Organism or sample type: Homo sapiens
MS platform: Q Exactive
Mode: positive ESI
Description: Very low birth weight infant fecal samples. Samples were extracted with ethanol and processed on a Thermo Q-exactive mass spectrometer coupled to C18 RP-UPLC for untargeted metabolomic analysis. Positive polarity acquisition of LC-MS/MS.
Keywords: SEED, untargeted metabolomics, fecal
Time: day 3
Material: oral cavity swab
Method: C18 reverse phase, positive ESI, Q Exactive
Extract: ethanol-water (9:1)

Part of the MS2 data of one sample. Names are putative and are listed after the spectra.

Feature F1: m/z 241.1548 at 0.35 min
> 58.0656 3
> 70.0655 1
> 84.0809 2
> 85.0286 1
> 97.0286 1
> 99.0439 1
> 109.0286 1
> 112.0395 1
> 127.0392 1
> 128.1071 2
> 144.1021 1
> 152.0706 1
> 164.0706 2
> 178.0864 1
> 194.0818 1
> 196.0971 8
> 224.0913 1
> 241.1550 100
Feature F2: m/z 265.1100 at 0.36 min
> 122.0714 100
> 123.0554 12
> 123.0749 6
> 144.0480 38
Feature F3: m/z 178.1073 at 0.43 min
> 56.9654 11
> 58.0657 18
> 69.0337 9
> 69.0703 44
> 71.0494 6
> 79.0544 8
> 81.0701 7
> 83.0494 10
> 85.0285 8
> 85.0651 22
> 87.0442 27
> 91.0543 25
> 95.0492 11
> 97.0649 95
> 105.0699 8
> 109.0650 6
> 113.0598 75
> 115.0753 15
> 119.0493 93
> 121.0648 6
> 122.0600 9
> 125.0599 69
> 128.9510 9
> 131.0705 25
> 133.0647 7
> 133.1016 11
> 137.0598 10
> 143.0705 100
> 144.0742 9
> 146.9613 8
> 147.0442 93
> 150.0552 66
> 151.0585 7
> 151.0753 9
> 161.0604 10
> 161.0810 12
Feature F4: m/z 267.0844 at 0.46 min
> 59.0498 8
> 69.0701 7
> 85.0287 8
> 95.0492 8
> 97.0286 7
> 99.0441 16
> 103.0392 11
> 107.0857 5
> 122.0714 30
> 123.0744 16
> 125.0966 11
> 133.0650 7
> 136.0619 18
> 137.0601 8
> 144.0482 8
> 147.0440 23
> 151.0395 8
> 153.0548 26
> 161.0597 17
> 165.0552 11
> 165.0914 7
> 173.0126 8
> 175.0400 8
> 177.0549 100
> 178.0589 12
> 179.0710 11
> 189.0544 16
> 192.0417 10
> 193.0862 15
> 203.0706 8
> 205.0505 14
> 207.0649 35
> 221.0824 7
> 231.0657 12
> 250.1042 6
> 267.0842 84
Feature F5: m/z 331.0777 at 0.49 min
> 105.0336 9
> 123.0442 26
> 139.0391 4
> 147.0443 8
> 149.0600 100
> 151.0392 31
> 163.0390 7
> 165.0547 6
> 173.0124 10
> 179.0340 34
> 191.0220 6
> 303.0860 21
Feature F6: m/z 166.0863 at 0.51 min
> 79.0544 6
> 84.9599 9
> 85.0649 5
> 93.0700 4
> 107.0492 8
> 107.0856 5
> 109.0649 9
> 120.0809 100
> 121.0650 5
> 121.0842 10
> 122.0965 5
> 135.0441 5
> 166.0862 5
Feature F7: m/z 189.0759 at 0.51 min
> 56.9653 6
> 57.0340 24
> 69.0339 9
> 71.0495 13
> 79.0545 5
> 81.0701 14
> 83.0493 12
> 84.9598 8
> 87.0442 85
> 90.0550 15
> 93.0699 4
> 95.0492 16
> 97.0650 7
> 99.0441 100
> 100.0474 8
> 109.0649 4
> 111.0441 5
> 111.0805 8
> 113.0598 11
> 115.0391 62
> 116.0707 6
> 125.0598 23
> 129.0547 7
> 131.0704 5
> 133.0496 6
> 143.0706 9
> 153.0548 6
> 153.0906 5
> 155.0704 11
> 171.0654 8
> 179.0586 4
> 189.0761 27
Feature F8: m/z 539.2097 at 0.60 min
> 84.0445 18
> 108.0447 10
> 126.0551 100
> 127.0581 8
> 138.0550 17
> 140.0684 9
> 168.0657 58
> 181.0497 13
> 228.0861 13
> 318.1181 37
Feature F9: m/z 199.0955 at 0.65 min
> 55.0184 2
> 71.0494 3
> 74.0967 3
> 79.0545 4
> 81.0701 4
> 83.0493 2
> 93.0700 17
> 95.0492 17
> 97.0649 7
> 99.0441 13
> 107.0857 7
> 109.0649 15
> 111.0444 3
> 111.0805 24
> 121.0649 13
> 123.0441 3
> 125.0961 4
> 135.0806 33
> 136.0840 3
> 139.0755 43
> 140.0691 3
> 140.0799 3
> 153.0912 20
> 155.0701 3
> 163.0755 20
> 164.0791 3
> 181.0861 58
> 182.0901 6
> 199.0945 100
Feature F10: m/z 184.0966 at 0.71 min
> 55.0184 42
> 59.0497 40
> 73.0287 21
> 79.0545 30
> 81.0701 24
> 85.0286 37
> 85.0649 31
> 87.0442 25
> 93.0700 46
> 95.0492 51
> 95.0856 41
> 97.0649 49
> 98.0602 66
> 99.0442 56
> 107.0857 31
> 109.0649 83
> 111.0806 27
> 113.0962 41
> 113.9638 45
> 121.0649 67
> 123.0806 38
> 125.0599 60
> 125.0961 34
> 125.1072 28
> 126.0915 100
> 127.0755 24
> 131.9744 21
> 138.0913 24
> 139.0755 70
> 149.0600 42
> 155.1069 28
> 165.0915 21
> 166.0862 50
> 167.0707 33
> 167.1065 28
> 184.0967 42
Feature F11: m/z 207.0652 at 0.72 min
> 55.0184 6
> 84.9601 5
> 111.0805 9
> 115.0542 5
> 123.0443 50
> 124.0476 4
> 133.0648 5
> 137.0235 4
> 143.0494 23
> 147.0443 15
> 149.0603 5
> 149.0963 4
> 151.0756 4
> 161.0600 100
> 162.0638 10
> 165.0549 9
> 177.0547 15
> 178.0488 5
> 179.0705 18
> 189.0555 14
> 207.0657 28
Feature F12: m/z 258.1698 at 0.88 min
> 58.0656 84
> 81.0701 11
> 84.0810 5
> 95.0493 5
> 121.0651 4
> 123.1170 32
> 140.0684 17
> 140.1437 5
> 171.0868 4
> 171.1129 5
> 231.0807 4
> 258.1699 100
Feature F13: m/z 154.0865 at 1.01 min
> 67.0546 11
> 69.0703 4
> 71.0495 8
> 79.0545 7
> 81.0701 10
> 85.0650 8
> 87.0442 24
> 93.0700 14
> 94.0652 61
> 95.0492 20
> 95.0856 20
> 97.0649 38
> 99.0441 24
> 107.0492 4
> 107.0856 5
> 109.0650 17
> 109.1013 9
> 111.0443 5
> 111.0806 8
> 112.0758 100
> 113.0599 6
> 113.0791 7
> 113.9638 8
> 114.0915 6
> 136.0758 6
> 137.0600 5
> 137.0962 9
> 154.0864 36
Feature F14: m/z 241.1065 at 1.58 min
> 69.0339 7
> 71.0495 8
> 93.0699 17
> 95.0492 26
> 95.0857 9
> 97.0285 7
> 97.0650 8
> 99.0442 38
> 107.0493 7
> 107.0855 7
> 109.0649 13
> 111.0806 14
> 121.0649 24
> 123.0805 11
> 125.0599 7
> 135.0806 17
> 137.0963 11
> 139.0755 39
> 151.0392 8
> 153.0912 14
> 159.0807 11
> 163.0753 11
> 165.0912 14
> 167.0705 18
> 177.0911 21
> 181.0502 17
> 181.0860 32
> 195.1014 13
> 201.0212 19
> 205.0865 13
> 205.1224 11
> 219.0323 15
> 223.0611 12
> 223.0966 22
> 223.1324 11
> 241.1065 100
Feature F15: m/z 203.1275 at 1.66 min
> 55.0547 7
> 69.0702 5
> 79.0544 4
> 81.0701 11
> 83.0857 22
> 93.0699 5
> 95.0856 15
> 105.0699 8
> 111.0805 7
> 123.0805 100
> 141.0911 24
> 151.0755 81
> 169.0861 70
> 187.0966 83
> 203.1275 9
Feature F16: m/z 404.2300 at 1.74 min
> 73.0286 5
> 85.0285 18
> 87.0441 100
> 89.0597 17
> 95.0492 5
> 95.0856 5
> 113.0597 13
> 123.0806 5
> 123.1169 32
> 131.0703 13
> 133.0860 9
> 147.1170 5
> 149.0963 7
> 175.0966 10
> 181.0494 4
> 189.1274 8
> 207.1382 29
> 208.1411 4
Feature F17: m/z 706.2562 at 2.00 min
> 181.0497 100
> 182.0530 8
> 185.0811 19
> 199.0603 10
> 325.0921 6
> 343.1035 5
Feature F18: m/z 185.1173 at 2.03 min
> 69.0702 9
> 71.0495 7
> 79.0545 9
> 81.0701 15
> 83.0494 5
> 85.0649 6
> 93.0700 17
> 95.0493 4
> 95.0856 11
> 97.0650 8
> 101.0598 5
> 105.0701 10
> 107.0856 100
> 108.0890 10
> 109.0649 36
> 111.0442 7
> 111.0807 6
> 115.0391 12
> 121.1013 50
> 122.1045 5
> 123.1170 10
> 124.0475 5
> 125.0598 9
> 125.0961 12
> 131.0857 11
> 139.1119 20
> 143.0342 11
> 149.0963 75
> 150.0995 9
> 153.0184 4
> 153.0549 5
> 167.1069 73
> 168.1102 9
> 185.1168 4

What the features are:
F1 (241.1548): Best ion formula, uncertain: C12H21N2O3+.
Annotated peaks: 241.1550 = C12H21N2O3+ precursor | 196.0971 = C10H14NO3+ (loss of C2H7N) | 178.0864 = C10H12NO2+ (loss of C2H9NO) | 164.0706 = C9H10NO2+ (loss of C3H11NO) | 152.0706 = C8H10NO2+ (loss of C4H11NO) | 144.1021 = C7H14NO2+ (loss of C5H7NO) | 128.1071 = C7H14NO+ | 127.0392 = C6H7O3+ | 112.0395 = C5H6NO2+ | 109.0286 = C6H5O2+ | 99.0439 = C5H7O2+ | 97.0286 = C5H5O2+ | 85.0286 = C4H5O2+ | 84.0809 = C5H10N+ | 70.0655 = C4H8N+ | 58.0656 = C3H8N+
F2 (265.1100): Ion formula C12H17N4OS+; adduct and structure open.
Annotated peaks: 144.0480 = C6H10NOS+ | 123.0554 = C6H7N2O+ | 122.0714 = C6H8N3+
F3 (178.1073): Likely formula C7H12O4 ([M+NH4]+, ion C7H16NO4+). Estimated probability 0.97.
Annotated peaks: 161.0810 = C7H13O4+ (loss of NH3) | 143.0705 = C7H11O3+ (loss of H2O + NH3) | 131.0705 = C6H11O3+ (loss of CH5NO) | 125.0599 = C7H9O2+ (loss of 2 H2O + NH3) | 115.0753 = C6H11O2+ (loss of CH5NO2) | 113.0598 = C6H9O2+ (loss of CH7NO2) | 97.0649 = C6H9O+ (loss of CH7NO3) | 95.0492 = C6H7O+ (loss of CH9NO3) | 87.0442 = C4H7O2+ (loss of C3H9NO2) | 85.0651 = C5H9O+ (loss of C2H7NO3) | 85.0285 = C4H5O2+ (loss of C3H11NO2) | 83.0494 = C5H7O+ (loss of C2H9NO3) | 81.0701 = C6H9+ (loss of CH7NO4) | 79.0544 = C6H7+ (loss of CH9NO4) | 71.0494 = C4H7O+ | 69.0703 = C5H9+ | 69.0337 = C4H5O+
F4 (267.0844): Ion formula C11H16NaO6+; adduct and structure open. Another ion of the same compound would help confirm this. Estimated probability 0.97.
Annotated peaks: 267.0842 = C11H16NaO6+ precursor | 207.0649 = C11H11O4+ (loss of H5NaO2) | 193.0862 = C11H13O3+ (loss of H3NaO3) | 189.0544 = C11H9O3+ (loss of H7NaO3) | 179.0710 = C10H11O3+ (loss of CH5NaO3) | 177.0549 = C10H9O3+ (loss of CH7NaO3) | 175.0400 = C10H7O3+ (loss of CH9NaO3) | 165.0914 = C10H13O2+ | 165.0552 = C9H9O3+ | 161.0597 = C10H9O2+ | 153.0548 = C8H9O3+ | 151.0395 = C8H7O3+ | 147.0440 = C9H7O2+ | 137.0601 = C8H9O2+ | 133.0650 = C9H9O+ | 125.0966 = C8H13O+ | 107.0857 = C8H11+ | 103.0392 = C4H7O3+ | 99.0441 = C5H7O2+ | 97.0286 = C5H5O2+ | 95.0492 = C6H7O+ | 85.0287 = C4H5O2+ | 69.0701 = C5H9+ | 59.0498 = C3H7O+
F5 (331.0777): Level 4: C12H14N2O9 | [M+H]+.
Annotated peaks: 179.0340 = C9H7O4+ | 165.0547 = C9H9O3+ | 163.0390 = C9H7O3+ | 151.0392 = C8H7O3+ | 149.0600 = C9H9O2+ | 147.0443 = C9H7O2+ | 139.0391 = C7H7O3+ | 123.0442 = C7H7O2+ | 105.0336 = C7H5O+
F6 (166.0863): Ion formula C9H12NO2+; adduct and structure open.
Annotated peaks: 166.0862 = C9H12NO2+ precursor | 135.0441 = C8H7O2+ (loss of CH5N) | 122.0965 = C8H12N+ (loss of CO2) | 121.0650 = C8H9O+ (loss of CH3NO) | 120.0809 = C8H10N+ (loss of CH2O2) | 109.0649 = C7H9O+ (loss of C2H3NO) | 107.0856 = C8H11+ (loss of CHNO2) | 107.0492 = C7H7O+ (loss of C2H5NO) | 93.0700 = C7H9+ (loss of C2H3NO2) | 85.0649 = C5H9O+ (loss of C4H3NO) | 79.0544 = C6H7+ (loss of C3H5NO2)
F7 (189.0759): Ion formula C8H13O5+; adduct and structure open.
Annotated peaks: 189.0761 = C8H13O5+ precursor | 171.0654 = C8H11O4+ (loss of H2O) | 153.0548 = C8H9O3+ (loss of 2 H2O) | 143.0706 = C7H11O3+ (loss of CH2O2) | 133.0496 = C5H9O4+ (loss of C3H4O) | 131.0704 = C6H11O3+ (loss of C2H2O2) | 129.0547 = C6H9O3+ (loss of C2H4O2) | 125.0598 = C7H9O2+ (loss of CH2O2 + H2O) | 115.0391 = C5H7O3+ (loss of C3H6O2) | 113.0598 = C6H9O2+ (loss of C2H4O3) | 111.0805 = C7H11O+ (loss of CH2O4) | 111.0441 = C6H7O2+ (loss of C2H6O3) | 109.0649 = C7H9O+ (loss of CH4O4) | 99.0441 = C5H7O2+ (loss of C3H6O3) | 97.0650 = C6H9O+ (loss of C2H4O4) | 95.0492 = C6H7O+ (loss of C2H6O4) | 93.0699 = C7H9+ (loss of CH4O5) | 87.0442 = C4H7O2+ | 83.0493 = C5H7O+ | 81.0701 = C6H9+ | 79.0545 = C6H7+ | 71.0495 = C4H7O+ | 69.0339 = C4H5O+ | 57.0340 = C3H5O+
F8 (539.2097): Likely formula C21H34N2O14 ([M+H]+, ion C21H35N2O14+). Likely class: Organooxygen compounds. Estimated probability 0.97.
Annotated peaks: 318.1181 = C13H20NO8+ | 228.0861 = C10H14NO5+ | 181.0497 = C9H9O4+ | 168.0657 = C8H10NO3+ | 138.0550 = C7H8NO2+ | 126.0551 = C6H8NO2+ | 108.0447 = C6H6NO+ | 84.0445 = C4H6NO+
Candidates for C21H34N2O14 [M+H]+, with the chance of each: 0.12 (DAG)(NAM)-None, CC(=O)NC1C(OC2C(CO)OC(O)C(NC(C)=O)C2OC(C)C(=O)O)OC(COC(C)=O)C(O)C1O | 0.08 CC(=O)NC1C(O)OC(CO)C(OC2OC(COC(C)=O)C(O)C(OC(C)C(=O)O)C2NC(C)=O)C1O (in silico) | 0.05 (NAG)(DAM)-None, CC(=O)NC1C(OC2C(COC(C)=O)OC(O)C(NC(C)=O)C2OC(C)C(=O)O)OC(CO)C(O)C1O | 0.75 something else
F9 (199.0955): No annotation.
F10 (184.0966): Ion formula C9H14NO3+; adduct and structure open.
Annotated peaks: 184.0967 = C9H14NO3+ precursor | 167.0707 = C9H11O3+ (loss of NH3) | 166.0862 = C9H12NO2+ (loss of H2O) | 149.0600 = C9H9O2+ (loss of H2O + NH3) | 139.0755 = C8H11O2+ (loss of CH3NO) | 138.0913 = C8H12NO+ (loss of CH2O2) | 127.0755 = C7H11O2+ (loss of C2H3NO) | 126.0915 = C7H12NO+ (loss of C2H2O2) | 125.0961 = C8H13O+ (loss of CHNO2) | 125.0599 = C7H9O2+ (loss of C2H5NO) | 121.0649 = C8H9O+ (loss of CH5NO2) | 113.0962 = C7H13O+ (loss of C2HNO2) | 111.0806 = C7H11O+ (loss of C2H3NO2) | 109.0649 = C7H9O+ (loss of C2H5NO2) | 107.0857 = C8H11+ (loss of CH3NO3) | 99.0442 = C5H7O2+ (loss of C4H7NO) | 98.0602 = C5H8NO+ (loss of C4H6O2) | 97.0649 = C6H9O+ (loss of C3H5NO2) | 95.0856 = C7H11+ (loss of C2H3NO3) | 95.0492 = C6H7O+ (loss of C3H7NO2) | 93.0700 = C7H9+ (loss of C2H5NO3) | 87.0442 = C4H7O2+ (loss of C5H7NO) | 85.0649 = C5H9O+ (loss of C4H5NO2) | 85.0286 = C4H5O2+ (loss of C5H9NO) | 81.0701 = C6H9+ | 79.0545 = C6H7+ | 73.0287 = C3H5O2+ | 59.0497 = C3H7O+ | 55.0184 = C3H3O+
F11 (207.0652): Ion formula C11H11O4+; adduct and structure open. Estimated probability 1.00.
Annotated peaks: 207.0657 = C11H11O4+ precursor | 189.0555 = C11H9O3+ (loss of H2O) | 179.0705 = C10H11O3+ (loss of CO) | 177.0547 = C10H9O3+ (loss of CH2O) | 165.0549 = C9H9O3+ (loss of C2H2O) | 161.0600 = C10H9O2+ (loss of CH2O2) | 151.0756 = C9H11O2+ (loss of C2O2) | 149.0603 = C9H9O2+ (loss of C2H2O2) | 147.0443 = C9H7O2+ (loss of C2H4O2) | 143.0494 = C10H7O+ (loss of CH2O2 + H2O) | 137.0235 = C7H5O3+ (loss of C4H6O) | 133.0648 = C9H9O+ (loss of C2H2O3) | 123.0443 = C7H7O2+ (loss of C4H4O2) | 115.0542 = C9H7+ (loss of C2H4O4) | 55.0184 = C3H3O+
F12 (258.1698): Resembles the [M+H]+ spectrum of 2,2,6,6-Tetramethyl-4-piperidinyl methacrylate (C=C(C)C(=O)OC1CC(C)(C)NC(C)(C)C1, m/z 226.1802); the precursor differs by +O2. Likely C13H23NO4, observed as [M+H]+. The link is tentative.
Annotated peaks: 258.1699 = C13H24NO4+ precursor | 140.1437 = C9H18N+ | 123.1170 = C9H15+ | 84.0810 = C5H10N+ | 81.0701 = C6H9+ | 58.0656 = C3H8N+
F13 (154.0865): Ion formula C8H12NO2+; adduct and structure open. Estimated probability 0.99.
Annotated peaks: 154.0864 = C8H12NO2+ precursor | 137.0600 = C8H9O2+ (loss of NH3) | 136.0758 = C8H10NO+ (loss of H2O) | 113.0599 = C6H9O2+ (loss of C2H3N) | 112.0758 = C6H10NO+ (loss of C2H2O) | 111.0806 = C7H11O+ (loss of HNCO) | 111.0443 = C6H7O2+ (loss of C2H5N) | 109.0650 = C7H9O+ (loss of CH3NO) | 107.0492 = C7H7O+ (loss of CH5NO) | 99.0441 = C5H7O2+ (loss of C3H5N) | 97.0649 = C6H9O+ (loss of C2H3NO) | 95.0856 = C7H11+ (loss of CHNO2) | 95.0492 = C6H7O+ (loss of C2H5NO) | 94.0652 = C6H8N+ (loss of C2H4O2) | 93.0700 = C7H9+ (loss of CH3NO2) | 87.0442 = C4H7O2+ (loss of C4H5N) | 85.0650 = C5H9O+ (loss of C3H3NO) | 81.0701 = C6H9+ (loss of C2H3NO2) | 79.0545 = C6H7+ (loss of C2H5NO2) | 71.0495 = C4H7O+ (loss of C4H5NO) | 69.0703 = C5H9+ (loss of C3H3NO2) | 67.0546 = C5H7+ (loss of C3H5NO2)
F14 (241.1065): Best ion formula, uncertain: C12H17O5+. Estimated probability 0.80.
Annotated peaks: 241.1065 = C12H17O5+ precursor | 223.0966 = C12H15O4+ (loss of H2O) | 205.0865 = C12H13O3+ (loss of 2 H2O) | 195.1014 = C11H15O3+ (loss of CH2O2) | 181.0860 = C10H13O3+ (loss of C2H4O2) | 181.0502 = C9H9O4+ (loss of C3H8O) | 177.0911 = C11H13O2+ (loss of CH2O2 + H2O) | 167.0705 = C9H11O3+ (loss of C3H6O2) | 165.0912 = C10H13O2+ (loss of C2H4O3) | 163.0753 = C10H11O2+ (loss of C2H6O3) | 159.0807 = C11H11O+ (loss of CH6O4) | 153.0912 = C9H13O2+ (loss of C3H4O3) | 151.0392 = C8H7O3+ (loss of C4H10O2) | 139.0755 = C8H11O2+ | 137.0963 = C9H13O+ | 135.0806 = C9H11O+ | 125.0599 = C7H9O2+ | 121.0649 = C8H9O+ | 111.0806 = C7H11O+ | 109.0649 = C7H9O+ | 107.0855 = C8H11+ | 107.0493 = C7H7O+ | 99.0442 = C5H7O2+ | 97.0650 = C6H9O+ | 97.0285 = C5H5O2+ | 95.0857 = C7H11+ | 95.0492 = C6H7O+ | 93.0699 = C7H9+ | 71.0495 = C4H7O+ | 69.0339 = C4H5O+
F15 (203.1275): Ion formula C10H19O4+; adduct and structure open. Estimated probability 0.98.
Annotated peaks: 203.1275 = C10H19O4+ precursor | 187.0966 = C9H15O4+ (loss of CH4) | 169.0861 = C9H13O3+ (loss of CH6O) | 151.0755 = C9H11O2+ (loss of CH8O2) | 141.0911 = C8H13O2+ (loss of C2H6O2) | 111.0805 = C7H11O+ (loss of C3H8O3) | 105.0699 = C8H9+ (loss of C2H10O4) | 95.0856 = C7H11+ | 93.0699 = C7H9+ | 83.0857 = C6H11+ | 81.0701 = C6H9+ | 79.0544 = C6H7+ | 69.0702 = C5H9+ | 55.0547 = C4H7+
F16 (404.2300): Likely formula C19H30O8 ([M+NH4]+, ion C19H34NO8+). Likely class: Prenol lipids.
Annotated peaks: 207.1382 = C13H19O2+ | 189.1274 = C13H17O+ | 181.0494 = C9H9O4+ | 175.0966 = C8H15O4+ | 149.0963 = C10H13O+ | 147.1170 = C11H15+ | 133.0860 = C6H13O3+ | 131.0703 = C6H11O3+ | 123.1169 = C9H15+ | 113.0597 = C6H9O2+ | 95.0856 = C7H11+ | 95.0492 = C6H7O+ | 89.0597 = C4H9O2+ | 87.0441 = C4H7O2+ | 85.0285 = C4H5O2+ | 73.0286 = C3H5O2+
Candidates for C19H30O8 [M+NH4]+, with the chance of each: 0.23 CC(=O)C=C(O)C1=C(C)CC(OC2OC(CO)C(O)C(O)C2O)CC1(C)C | 0.08 CC(=O)C=CC12OC1(C)CC(OC1OC(CO)C(O)C(O)C1O)CC2(C)C | 0.06 Sonchuionoside C, CC(=O)C=CC1=C(C)C(O)C(OC2OC(CO)C(O)C(O)C2O)CC1(C)C | 0.04 Citroside A, CC(=O)C=C=C1C(C)(C)CC(O)CC1(C)OC1OC(CO)C(O)C(O)C1O | 0.59 something else
F17 (706.2562): Likely formula C30H40O18 ([M+NH4]+, ion C30H44NO18+).
Annotated peaks: 343.1035 = C15H19O9+ | 325.0921 = C15H17O8+ | 199.0603 = C9H11O5+ | 185.0811 = C9H13O4+ | 181.0497 = C9H9O4+
F18 (185.1173): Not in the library, but it fragments like Loliolide (CC1(C)CC(O)CC2(C)OC(=O)C=C12) offset by -12.0000 = -C. Ion C10H17O3+, neutral C10H16O3. The scaffold is a hypothesis.
Annotated peaks: 185.1168 = C10H17O3+ precursor | 167.1069 = C10H15O2+ (loss of H2O) | 149.0963 = C10H13O+ (loss of 2 H2O) | 139.1119 = C9H15O+ (loss of CH2O2) | 131.0857 = C10H11+ (loss of 3 H2O) | 125.0961 = C8H13O+ (loss of C2H4O2) | 125.0598 = C7H9O2+ (loss of C3H8O) | 123.1170 = C9H15+ (loss of CH2O3) | 121.1013 = C9H13+ (loss of CH2O2 + H2O) | 111.0807 = C7H11O+ (loss of C3H6O2) | 111.0442 = C6H7O2+ (loss of C4H10O) | 109.0649 = C7H9O+ (loss of C3H8O2) | 107.0856 = C8H11+ (loss of C2H6O3) | 105.0701 = C8H9+ (loss of C2H8O3) | 101.0598 = C5H9O2+ (loss of C5H8O) | 97.0650 = C6H9O+ (loss of C4H8O2) | 95.0856 = C7H11+ (loss of C3H6O3) | 95.0493 = C6H7O+ (loss of C4H10O2) | 93.0700 = C7H9+ (loss of C3H8O3) | 83.0494 = C5H7O+ | 81.0701 = C6H9+ | 79.0545 = C6H7+ | 71.0495 = C4H7O+ | 69.0702 = C5H9+
